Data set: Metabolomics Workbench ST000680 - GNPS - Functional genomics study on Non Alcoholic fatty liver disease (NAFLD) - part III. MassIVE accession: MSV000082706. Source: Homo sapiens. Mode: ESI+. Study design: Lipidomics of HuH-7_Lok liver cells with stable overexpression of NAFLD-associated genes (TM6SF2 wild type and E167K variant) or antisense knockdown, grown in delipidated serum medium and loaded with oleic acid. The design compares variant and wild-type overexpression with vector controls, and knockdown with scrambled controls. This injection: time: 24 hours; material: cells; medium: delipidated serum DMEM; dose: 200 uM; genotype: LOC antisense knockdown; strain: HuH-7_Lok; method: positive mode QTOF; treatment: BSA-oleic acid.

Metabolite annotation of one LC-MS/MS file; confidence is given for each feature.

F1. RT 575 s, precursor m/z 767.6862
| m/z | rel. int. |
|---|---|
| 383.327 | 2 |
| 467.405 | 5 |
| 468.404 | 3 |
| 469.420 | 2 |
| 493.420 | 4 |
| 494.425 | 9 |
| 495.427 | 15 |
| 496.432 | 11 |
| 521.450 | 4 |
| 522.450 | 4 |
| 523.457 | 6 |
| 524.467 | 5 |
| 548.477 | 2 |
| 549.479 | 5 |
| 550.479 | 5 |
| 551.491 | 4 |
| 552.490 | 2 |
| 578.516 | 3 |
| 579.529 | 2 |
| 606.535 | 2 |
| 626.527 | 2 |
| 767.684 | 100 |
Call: Ion formula C46H91N2O6+; adduct and structure open. Another ion of the same compound would help confirm this. Estimated probability 0.95.
Peak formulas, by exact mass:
  383.327: C22H43N2O3+
  468.404: C28H54NO4+
  493.420: C26H57N2O6+
  496.432: C30H58NO4+
  521.450: C28H61N2O6+
  522.450: C32H60NO4+
  524.467: C32H62NO4+
  550.479: C34H64NO4+
  578.516: C36H68NO4+
  606.535: C37H70N2O4+•
  767.684: precursor

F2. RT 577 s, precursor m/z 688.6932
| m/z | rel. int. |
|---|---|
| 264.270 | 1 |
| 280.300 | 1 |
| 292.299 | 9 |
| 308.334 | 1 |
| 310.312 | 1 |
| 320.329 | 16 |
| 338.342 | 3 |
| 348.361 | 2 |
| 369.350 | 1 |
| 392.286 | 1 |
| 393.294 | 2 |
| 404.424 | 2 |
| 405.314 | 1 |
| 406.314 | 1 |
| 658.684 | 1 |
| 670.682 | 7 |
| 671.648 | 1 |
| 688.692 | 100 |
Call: Ion formula C46H90NO2+; adduct and structure open. Estimated probability 0.99.
Peak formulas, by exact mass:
  280.300: C19H38N+
  292.299: C20H38N+
  310.312: C20H40NO+
  320.329: C22H42N+
  338.342: C22H44NO+
  348.361: C24H46N+
  369.350: C27H45+
  404.424: C28H54N+
  658.684: C45H88NO+
  670.682: C46H88NO+
  688.692: precursor

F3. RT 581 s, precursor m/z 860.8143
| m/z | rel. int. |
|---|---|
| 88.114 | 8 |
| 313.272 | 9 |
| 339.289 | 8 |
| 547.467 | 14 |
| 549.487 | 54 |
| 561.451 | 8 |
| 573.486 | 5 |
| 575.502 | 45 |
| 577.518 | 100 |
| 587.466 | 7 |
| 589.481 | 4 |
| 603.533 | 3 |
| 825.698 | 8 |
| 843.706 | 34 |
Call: Unassigned.

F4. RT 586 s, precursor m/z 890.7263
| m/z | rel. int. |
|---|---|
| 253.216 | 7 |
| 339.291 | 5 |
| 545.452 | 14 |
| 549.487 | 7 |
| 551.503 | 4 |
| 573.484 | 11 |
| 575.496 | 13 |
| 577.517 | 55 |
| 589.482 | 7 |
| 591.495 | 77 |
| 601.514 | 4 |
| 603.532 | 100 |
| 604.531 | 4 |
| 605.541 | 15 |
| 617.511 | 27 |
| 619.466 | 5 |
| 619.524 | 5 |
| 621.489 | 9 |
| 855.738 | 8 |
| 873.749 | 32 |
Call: Likely formula C57H92O6 ([M+NH4]+, ion C57H96NO6+). Estimated probability 0.92.
Peak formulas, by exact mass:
  253.216: C16H29O2+
  339.291: C21H39O3+
  549.487: C35H65O4+
  573.484: C37H65O4+
  577.517: C37H69O4+
  589.482: C37H65O5+
  591.495: C37H67O5+
  603.532: C39H71O4+
  617.511: C39H69O5+
  621.489: C41H65O4+

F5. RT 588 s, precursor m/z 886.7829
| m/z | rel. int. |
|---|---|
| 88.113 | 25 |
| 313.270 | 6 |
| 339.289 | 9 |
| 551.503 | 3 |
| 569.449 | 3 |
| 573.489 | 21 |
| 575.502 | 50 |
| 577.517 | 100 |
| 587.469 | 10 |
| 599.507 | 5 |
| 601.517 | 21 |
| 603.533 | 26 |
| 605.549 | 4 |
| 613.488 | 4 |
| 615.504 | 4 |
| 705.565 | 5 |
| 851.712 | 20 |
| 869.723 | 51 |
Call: Ion formula C56H104NO6+; adduct and structure open. Estimated probability 0.90.
Peak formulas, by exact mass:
  339.289: C21H39O3+
  573.489: C37H65O4+
  575.502: C37H67O4+
  577.517: C37H69O4+
  587.469: C37H63O5+
  601.517: C39H69O4+
  603.533: C39H71O4+

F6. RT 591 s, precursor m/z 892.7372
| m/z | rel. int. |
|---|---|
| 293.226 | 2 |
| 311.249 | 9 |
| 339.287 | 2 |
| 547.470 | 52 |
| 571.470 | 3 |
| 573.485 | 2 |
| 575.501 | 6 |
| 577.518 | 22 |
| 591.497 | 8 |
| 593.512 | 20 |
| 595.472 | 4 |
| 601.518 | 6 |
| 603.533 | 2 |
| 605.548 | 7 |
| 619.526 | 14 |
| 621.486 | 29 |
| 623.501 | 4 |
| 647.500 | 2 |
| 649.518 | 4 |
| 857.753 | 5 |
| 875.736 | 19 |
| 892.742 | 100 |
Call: Ion formula C57H98NO6+; adduct and structure open. Likely class: Glycerolipids. Estimated probability 0.98.
Peak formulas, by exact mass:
  293.226: C22H29+
  547.470: C35H63O4+
  571.470: C37H63O4+
  573.485: C37H65O4+
  575.501: C37H67O4+
  577.518: C37H69O4+
  591.497: C37H67O5+
  593.512: C37H69O5+
  595.472: C39H63O4+
  601.518: C39H69O4+
  603.533: C39H71O4+
  605.548: C39H73O4+
  619.526: C39H71O5+
  621.486: C41H65O4+
  623.501: C41H67O4+
  647.500: C43H67O4+
  649.518: C43H69O4+
  875.736: C57H97NO5+•
  892.742: precursor

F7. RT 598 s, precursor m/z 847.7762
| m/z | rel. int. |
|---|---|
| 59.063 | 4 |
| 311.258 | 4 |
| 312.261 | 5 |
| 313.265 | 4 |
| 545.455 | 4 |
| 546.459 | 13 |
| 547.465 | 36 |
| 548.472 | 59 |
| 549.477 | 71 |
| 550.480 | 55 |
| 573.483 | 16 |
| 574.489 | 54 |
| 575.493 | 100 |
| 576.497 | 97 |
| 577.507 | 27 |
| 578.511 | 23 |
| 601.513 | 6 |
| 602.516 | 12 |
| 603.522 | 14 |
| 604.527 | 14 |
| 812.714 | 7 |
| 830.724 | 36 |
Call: Not annotated.

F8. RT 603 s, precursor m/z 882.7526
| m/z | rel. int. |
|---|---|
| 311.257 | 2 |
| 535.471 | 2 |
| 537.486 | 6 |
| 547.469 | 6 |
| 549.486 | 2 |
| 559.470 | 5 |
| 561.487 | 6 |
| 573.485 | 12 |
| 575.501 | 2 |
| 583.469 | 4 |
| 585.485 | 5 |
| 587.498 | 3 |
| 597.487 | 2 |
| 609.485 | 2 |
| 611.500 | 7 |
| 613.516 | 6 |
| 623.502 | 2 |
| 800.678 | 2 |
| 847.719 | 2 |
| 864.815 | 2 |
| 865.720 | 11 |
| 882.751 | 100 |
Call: [M+NH4]+ of TG 53:6, C56H96O6 (rule-based lipid annotation).
Peak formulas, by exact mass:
  311.257: C19H35O3+
  535.471: C34H63O4+
  537.486: C34H65O4+
  547.469: C35H63O4+
  549.486: C35H65O4+
  559.470: C36H63O4+
  561.487: C36H65O4+
  573.485: C37H65O4+
  575.501: C37H67O4+
  583.469: C38H63O4+
  585.485: C38H65O4+
  597.487: C39H65O4+
  609.485: C40H65O4+
  611.500: C40H67O4+
  613.516: C40H69O4+
  623.502: C41H67O4+
  800.678: C50H90NO6+
  847.719: C56H95O5+
  882.751: precursor

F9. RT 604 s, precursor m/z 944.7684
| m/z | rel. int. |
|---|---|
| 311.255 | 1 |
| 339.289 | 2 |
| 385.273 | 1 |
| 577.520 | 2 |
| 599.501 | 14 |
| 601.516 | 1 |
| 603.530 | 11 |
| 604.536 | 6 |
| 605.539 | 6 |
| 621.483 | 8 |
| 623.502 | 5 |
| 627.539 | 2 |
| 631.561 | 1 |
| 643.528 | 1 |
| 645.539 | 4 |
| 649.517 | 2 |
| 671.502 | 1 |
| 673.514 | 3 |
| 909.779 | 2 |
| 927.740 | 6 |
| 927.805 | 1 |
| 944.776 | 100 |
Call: Formula only (level 4): ion C61H102NO6+; adduct uncertain.
Peak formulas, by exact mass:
  339.289: C21H39O3+
  385.273: C25H37O3+
  577.520: C37H69O4+
  599.501: C39H67O4+
  601.516: C39H69O4+
  603.530: C39H71O4+
  605.539: C38H71NO4+•
  623.502: C41H67O4+
  643.528: C41H71O5+
  649.517: C43H69O4+
  671.502: C45H67O4+
  673.514: C45H69O4+
  927.740: C61H99O6+
  944.776: precursor

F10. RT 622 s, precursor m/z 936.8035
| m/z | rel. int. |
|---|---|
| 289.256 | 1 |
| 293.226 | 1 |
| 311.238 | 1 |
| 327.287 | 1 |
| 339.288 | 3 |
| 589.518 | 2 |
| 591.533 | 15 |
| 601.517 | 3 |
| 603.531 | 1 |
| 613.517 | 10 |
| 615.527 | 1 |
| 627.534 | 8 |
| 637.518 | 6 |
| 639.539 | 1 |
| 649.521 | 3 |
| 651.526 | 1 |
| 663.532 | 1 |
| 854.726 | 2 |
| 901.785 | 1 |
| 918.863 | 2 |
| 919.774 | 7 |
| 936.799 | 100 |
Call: triacylglycerol; TG 57:7; C60H102O6; [M+NH4]+.
Peak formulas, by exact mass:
  311.238: C22H31O+
  339.288: C21H39O3+
  589.518: C38H69O4+
  591.533: C38H71O4+
  601.517: C39H69O4+
  603.531: C39H71O4+
  613.517: C40H69O4+
  627.534: C41H71O4+
  637.518: C42H69O4+
  649.521: C43H69O4+
  663.532: C44H71O4+
  854.726: C54H96NO6+
  919.774: C60H103O6+
  936.799: precursor

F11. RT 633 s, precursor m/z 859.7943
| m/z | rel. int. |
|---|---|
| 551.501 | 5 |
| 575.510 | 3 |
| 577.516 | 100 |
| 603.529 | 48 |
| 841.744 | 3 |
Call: Unknown.

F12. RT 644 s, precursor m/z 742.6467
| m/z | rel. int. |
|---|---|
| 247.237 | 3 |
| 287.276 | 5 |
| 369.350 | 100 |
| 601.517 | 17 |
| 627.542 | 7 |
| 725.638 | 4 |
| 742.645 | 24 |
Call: Lipid: CE 24:6 (C51H80O2, [M+NH4]+).
Peak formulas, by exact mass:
  369.350: C27H45+
  601.517: C42H67NO+•
  742.645: precursor

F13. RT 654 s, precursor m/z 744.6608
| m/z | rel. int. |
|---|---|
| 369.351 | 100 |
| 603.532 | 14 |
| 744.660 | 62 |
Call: Level 3: CE 24:5 | C51H82O2 | [M+NH4]+. Double-bond position and branching are not determined.
Peak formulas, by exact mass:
  369.351: C27H45+
  744.660: precursor

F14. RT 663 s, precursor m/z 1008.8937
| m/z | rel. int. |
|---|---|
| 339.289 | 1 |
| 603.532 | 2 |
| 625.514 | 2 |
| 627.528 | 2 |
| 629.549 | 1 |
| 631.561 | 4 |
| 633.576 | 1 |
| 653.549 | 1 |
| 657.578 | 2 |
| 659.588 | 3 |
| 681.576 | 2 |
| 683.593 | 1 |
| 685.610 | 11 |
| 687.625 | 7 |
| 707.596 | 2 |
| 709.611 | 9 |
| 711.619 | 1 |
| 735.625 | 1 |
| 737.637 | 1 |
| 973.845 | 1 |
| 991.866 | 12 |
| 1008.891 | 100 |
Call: Ion formula C65H118NO6+; adduct and structure open. Estimated probability 0.96.
Peak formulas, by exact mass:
  339.289: C21H39O3+
  603.532: C39H71O4+
  629.549: C41H73O4+
  631.561: C41H75O4+
  653.549: C43H73O4+
  657.578: C43H77O4+
  659.588: C42H77NO4+•
  683.593: C45H79O4+
  685.610: C45H81O4+
  687.625: C45H83O4+
  707.596: C47H79O4+
  709.611: C47H81O4+
  711.619: C46H81NO4+•
  735.625: C49H83O4+
  991.866: C65H115O6+
  1008.891: precursor

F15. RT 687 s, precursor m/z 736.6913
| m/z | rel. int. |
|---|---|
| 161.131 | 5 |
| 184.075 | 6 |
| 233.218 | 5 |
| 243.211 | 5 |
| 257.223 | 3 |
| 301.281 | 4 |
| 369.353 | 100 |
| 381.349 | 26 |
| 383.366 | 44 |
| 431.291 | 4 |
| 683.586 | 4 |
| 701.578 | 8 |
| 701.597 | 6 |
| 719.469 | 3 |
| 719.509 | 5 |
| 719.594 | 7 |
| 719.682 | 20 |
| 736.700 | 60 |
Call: [M+NH4]+ of CE 23:2, C50H86O2 (rule-based lipid annotation). Double-bond position and branching are not determined.
Peak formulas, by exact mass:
  243.211: C18H27+
  369.353: C27H45+
  381.349: C28H45+
  383.366: C28H47+
  736.700: precursor

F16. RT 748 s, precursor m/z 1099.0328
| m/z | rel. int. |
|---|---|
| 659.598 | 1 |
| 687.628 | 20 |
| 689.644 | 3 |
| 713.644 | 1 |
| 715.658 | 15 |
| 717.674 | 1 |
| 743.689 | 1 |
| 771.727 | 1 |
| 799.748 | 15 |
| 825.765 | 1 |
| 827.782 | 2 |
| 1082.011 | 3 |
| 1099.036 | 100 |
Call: Likely formula C71H132O6 ([M+NH4]+, ion C71H136NO6+). Estimated probability 0.99.
Peak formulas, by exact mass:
  659.598: C43H79O4+
  687.628: C45H83O4+
  689.644: C45H85O4+
  713.644: C47H85O4+
  715.658: C47H87O4+
  743.689: C49H91O4+
  799.748: C53H99O4+
  825.765: C55H101O4+
  827.782: C55H103O4+
  1082.011: C71H133O6+
  1099.036: precursor
